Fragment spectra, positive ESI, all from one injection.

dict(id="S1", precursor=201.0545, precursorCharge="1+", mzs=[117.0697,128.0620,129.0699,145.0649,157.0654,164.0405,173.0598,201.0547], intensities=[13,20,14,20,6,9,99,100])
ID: The ion is C12H9O3+. Confidence 1.00. RT = 4.3 min.
Peak assignments: 117.0697 = C9H9+ (C3O3 lost); 128.0620 = C10H8+•; 129.0699 = C10H9+ (C2O3 lost); 145.0649 = C10H9O+ (C2O2 lost); 157.0654 = C11H9O+ (CO2 lost); 173.0598 = C11H9O2+ (CO lost); 201.0547 = C12H9O3+ (precursor)

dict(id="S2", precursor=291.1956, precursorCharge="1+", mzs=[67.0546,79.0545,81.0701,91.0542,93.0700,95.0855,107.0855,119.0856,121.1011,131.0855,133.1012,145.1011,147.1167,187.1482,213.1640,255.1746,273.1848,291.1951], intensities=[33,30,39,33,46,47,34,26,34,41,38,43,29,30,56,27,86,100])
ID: The ion is C18H27O3+. Confidence 0.99. RT = 4.5 min.
Peak assignments: 67.0546 = C5H7+; 79.0545 = C6H7+; 81.0701 = C6H9+; 91.0542 = C7H7+; 93.0700 = C7H9+; 95.0855 = C7H11+; 107.0855 = C8H11+; 119.0856 = C9H11+; 121.1011 = C9H13+; 131.0855 = C10H11+; 133.1012 = C10H13+; 145.1011 = C11H13+; 147.1167 = C11H15+; 187.1482 = C14H19+; 213.1640 = C16H21+ (C2H6O3 lost); 255.1746 = C18H23O+ (2 H2O lost); 273.1848 = C18H25O2+ (H2O lost); 291.1951 = C18H27O3+ (precursor)

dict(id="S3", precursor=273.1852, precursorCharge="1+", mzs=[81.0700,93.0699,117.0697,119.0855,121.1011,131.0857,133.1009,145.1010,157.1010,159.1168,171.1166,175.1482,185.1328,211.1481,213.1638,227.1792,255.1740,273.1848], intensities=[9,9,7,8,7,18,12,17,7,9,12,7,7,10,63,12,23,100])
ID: The ion is C18H25O2+. Confidence 1.00. May be an in-source fragment of S2. RT = 4.5 min.
Peak assignments: 81.0700 = C6H9+; 93.0699 = C7H9+; 117.0697 = C9H9+; 119.0855 = C9H11+; 121.1011 = C9H13+; 131.0857 = C10H11+; 133.1009 = C10H13+; 145.1010 = C11H13+; 157.1010 = C12H13+; 159.1168 = C12H15+; 171.1166 = C13H15+; 175.1482 = C13H19+ (C5H6O2 lost); 185.1328 = C14H17+ (C4H8O2 lost); 211.1481 = C16H19+ (C2H6O2 lost); 213.1638 = C16H21+ (C2H4O2 lost); 227.1792 = C17H23+ (CH2O2 lost); 255.1740 = C18H23O+ (H2O lost); 273.1848 = C18H25O2+ (precursor)

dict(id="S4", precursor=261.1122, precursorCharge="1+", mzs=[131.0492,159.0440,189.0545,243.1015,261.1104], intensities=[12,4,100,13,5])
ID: The ion is C15H17O4+. Likely class: Coumarins and derivatives. Confidence 1.00. RT = 4.5 min.
Structure candidates, most likely first: Meranzin, COc1ccc2ccc(=O)oc2c1CC(O)C(C)(C)O as [M+H-H2O]+, p=0.30; Isomeranzin, COc1ccc2ccc(=O)oc2c1CC(=O)C(C)C as [M+H]+, p=0.16; Meranzin, COc1ccc2ccc(=O)oc2c1CC1OC1(C)C as [M+H]+, p=0.14; not listed, p=0.40
Peak assignments: 131.0492 = C9H7O+; 189.0545 = C11H9O3+ (C4H8O lost); 243.1015 = C15H15O3+ (H2O lost); 261.1104 = C15H17O4+ (precursor)

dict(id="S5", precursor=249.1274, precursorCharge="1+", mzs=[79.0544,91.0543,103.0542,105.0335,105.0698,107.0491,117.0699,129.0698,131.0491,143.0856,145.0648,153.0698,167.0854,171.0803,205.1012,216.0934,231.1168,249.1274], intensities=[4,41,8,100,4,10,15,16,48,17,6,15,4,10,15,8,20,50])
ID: C18H17O+; most likely C18H16O as [M+H]+. No structure assigned. Confidence 0.75. RT = 4.5 min.
Peak assignments: 91.0543 = C7H7+; 103.0542 = C8H7+; 105.0335 = C7H5O+; 107.0491 = C7H7O+; 117.0699 = C9H9+; 129.0698 = C10H9+; 131.0491 = C9H7O+; 143.0856 = C11H11+; 145.0648 = C10H9O+; 153.0698 = C12H9+ (C6H8O lost); 167.0854 = C13H11+ (C5H6O lost); 171.0803 = C12H11O+ (C6H6 lost); 205.1012 = C16H13+ (C2H4O lost); 231.1168 = C18H15+ (H2O lost); 249.1274 = C18H17O+ (precursor)

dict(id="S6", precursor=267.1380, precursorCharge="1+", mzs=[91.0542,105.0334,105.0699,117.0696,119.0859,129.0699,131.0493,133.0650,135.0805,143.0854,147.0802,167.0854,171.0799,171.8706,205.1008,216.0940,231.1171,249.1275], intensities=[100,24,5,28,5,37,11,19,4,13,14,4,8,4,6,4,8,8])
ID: The ion is C18H19O2+. Confidence 0.98. RT = 4.5 min.
Peak assignments: 91.0542 = C7H7+; 105.0334 = C7H5O+; 105.0699 = C8H9+; 117.0696 = C9H9+; 119.0859 = C9H11+; 129.0699 = C10H9+; 131.0493 = C9H7O+; 133.0650 = C9H9O+; 143.0854 = C11H11+; 147.0802 = C10H11O+; 171.0799 = C12H11O+ (C6H8O lost); 205.1008 = C16H13+ (C2H6O2 lost); 231.1171 = C18H15+ (2 H2O lost); 249.1275 = C18H17O+ (H2O lost)

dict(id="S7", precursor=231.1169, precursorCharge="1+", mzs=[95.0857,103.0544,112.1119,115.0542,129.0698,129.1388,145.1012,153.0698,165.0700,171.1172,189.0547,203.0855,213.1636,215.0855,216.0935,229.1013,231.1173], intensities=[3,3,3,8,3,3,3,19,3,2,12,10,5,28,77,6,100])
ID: The ion is C18H15+. Confidence 1.00. Possibly an in-source product of S5. RT = 4.6 min.
Peak assignments: 115.0542 = C9H7+; 129.0698 = C10H9+; 153.0698 = C12H9+ (C6H6 lost); 165.0700 = C13H9+ (C5H6 lost); 203.0855 = C16H11+ (C2H4 lost); 215.0855 = C17H11+ (CH4 lost); 216.0935 = C17H12+•; 231.1173 = C18H15+ (precursor)

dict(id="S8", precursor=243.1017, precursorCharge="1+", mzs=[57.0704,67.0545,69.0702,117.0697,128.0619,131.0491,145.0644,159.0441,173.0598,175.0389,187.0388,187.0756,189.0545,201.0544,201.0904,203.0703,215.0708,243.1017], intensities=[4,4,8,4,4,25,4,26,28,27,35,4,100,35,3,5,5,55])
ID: The ion is C15H15O3+. Confidence 1.00. RT = 4.6 min.
Peak assignments: 57.0704 = C4H9+; 69.0702 = C5H9+; 131.0491 = C9H7O+; 159.0441 = C10H7O2+ (C5H8O lost); 173.0598 = C11H9O2+ (C4H6O lost); 175.0389 = C10H7O3+ (C5H8 lost); 187.0388 = C11H7O3+ (C4H8 lost); 189.0545 = C11H9O3+ (C4H6 lost); 201.0544 = C12H9O3+ (C3H6 lost); 203.0703 = C12H11O3+ (C3H4 lost); 215.0708 = C13H11O3+ (C2H4 lost); 243.1017 = C15H15O3+ (precursor)

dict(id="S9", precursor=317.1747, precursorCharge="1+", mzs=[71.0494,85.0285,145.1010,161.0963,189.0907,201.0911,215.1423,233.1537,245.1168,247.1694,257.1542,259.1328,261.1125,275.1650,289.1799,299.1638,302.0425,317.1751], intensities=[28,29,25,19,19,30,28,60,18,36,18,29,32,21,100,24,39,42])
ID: The ion is C19H25O4+. Confidence 0.99. RT = 4.6 min.
Peak assignments: 71.0494 = C4H7O+; 85.0285 = C4H5O2+; 145.1010 = C11H13+; 161.0963 = C11H13O+; 189.0907 = C12H13O2+; 201.0911 = C13H13O2+; 215.1423 = C15H19O+; 233.1537 = C15H21O2+ (C4H4O2 lost); 245.1168 = C15H17O3+ (C4H8O lost); 247.1694 = C16H23O2+ (C3H2O2 lost); 257.1542 = C17H21O2+ (C2H4O2 lost); 259.1328 = C16H19O3+ (C3H6O lost); 261.1125 = C15H17O4+ (C4H8 lost); 275.1650 = C17H23O3+ (C2H2O lost); 289.1799 = C18H25O3+ (CO lost); 299.1638 = C19H23O3+ (H2O lost); 317.1751 = C19H25O4+ (precursor)

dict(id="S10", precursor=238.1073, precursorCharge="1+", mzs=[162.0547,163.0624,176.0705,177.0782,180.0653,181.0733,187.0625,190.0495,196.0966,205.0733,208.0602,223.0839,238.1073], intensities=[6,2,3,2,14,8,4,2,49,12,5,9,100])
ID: C12H16NO4+; most likely C12H15NO4 as [M+H]+. No structure assigned. Likely class: Quinolines and derivatives. Confidence 0.98. RT = 4.6 min.
Structure candidates for C12H15NO4 [M+H]+, most likely first: 5,6,7-trimethoxy-2,3-dihydro-1H-quinolin-4-one, COc1cc2c(c(OC)c1OC)C(=O)CCN2, p=0.09; 6,7,8-trimethoxy-3,4-dihydro-1H-quinolin-2-one, COc1cc2c(c(OC)c1OC)NC(=O)CC2, p=0.07; not listed, p=0.84
Peak assignments: 162.0547 = C9H8NO2+ (C3H8O2 lost); 176.0705 = C10H10NO2+ (C2H6O2 lost); 180.0653 = C9H10NO3+ (C3H6O lost); 181.0733 = C9H11NO3+•; 190.0495 = C10H8NO3+ (C2H8O lost); 196.0966 = C10H14NO3+ (C2H2O lost); 205.0733 = C11H11NO3+•; 208.0602 = C10H10NO4+ (C2H6 lost); 223.0839 = C11H13NO4+•; 238.1073 = C12H16NO4+ (precursor)

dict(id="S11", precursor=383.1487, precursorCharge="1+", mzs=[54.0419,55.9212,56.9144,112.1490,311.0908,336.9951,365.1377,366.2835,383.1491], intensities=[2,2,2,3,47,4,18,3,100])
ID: The ion is C22H23O6+. Confidence 0.92. RT = 4.7 min.
Structure candidates for C22H22O6 [M+H]+, most likely first: COc1ccc(-c2coc3cc(OC)c4c(c3c2=O)OC(C)(C)C(O)C4)cc1, p=0.16; not listed, p=0.84
Peak assignments: 311.0908 = C18H15O5+ (C4H8O lost); 365.1377 = C22H21O5+ (H2O lost); 383.1491 = C22H23O6+ (precursor)

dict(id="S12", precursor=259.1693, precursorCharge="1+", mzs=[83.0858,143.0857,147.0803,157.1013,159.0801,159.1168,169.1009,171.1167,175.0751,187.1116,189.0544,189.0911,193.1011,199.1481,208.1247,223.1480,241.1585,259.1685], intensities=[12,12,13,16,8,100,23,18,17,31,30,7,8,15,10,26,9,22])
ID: The ion is C17H23O2+. Confidence 0.99. RT = 4.7 min.
Peak assignments: 83.0858 = C6H11+; 143.0857 = C11H11+; 147.0803 = C10H11O+; 157.1013 = C12H13+; 159.0801 = C11H11O+; 159.1168 = C12H15+; 169.1009 = C13H13+ (C4H10O2 lost); 171.1167 = C13H15+ (C4H8O2 lost); 175.0751 = C11H11O2+ (C6H12 lost); 187.1116 = C13H15O+ (C4H8O lost); 189.0911 = C12H13O2+ (C5H10 lost); 193.1011 = C15H13+ (C2H10O2 lost); 199.1481 = C15H19+ (C2H4O2 lost); 223.1480 = C17H19+ (2 H2O lost); 241.1585 = C17H21O+ (H2O lost); 259.1685 = C17H23O2+ (precursor)

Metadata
MS platform: Q Exactive
Study design: A library of natural product samples arranged in multi-well plates was profiled by LC-MS/MS in positive mode on a Q Exactive for GNPS spectral library building. No treatment comparison is designed.
Preparation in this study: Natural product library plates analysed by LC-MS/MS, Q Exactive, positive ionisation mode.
This injection: material: natural product library plate; method: Q Exactive, positive mode
Title: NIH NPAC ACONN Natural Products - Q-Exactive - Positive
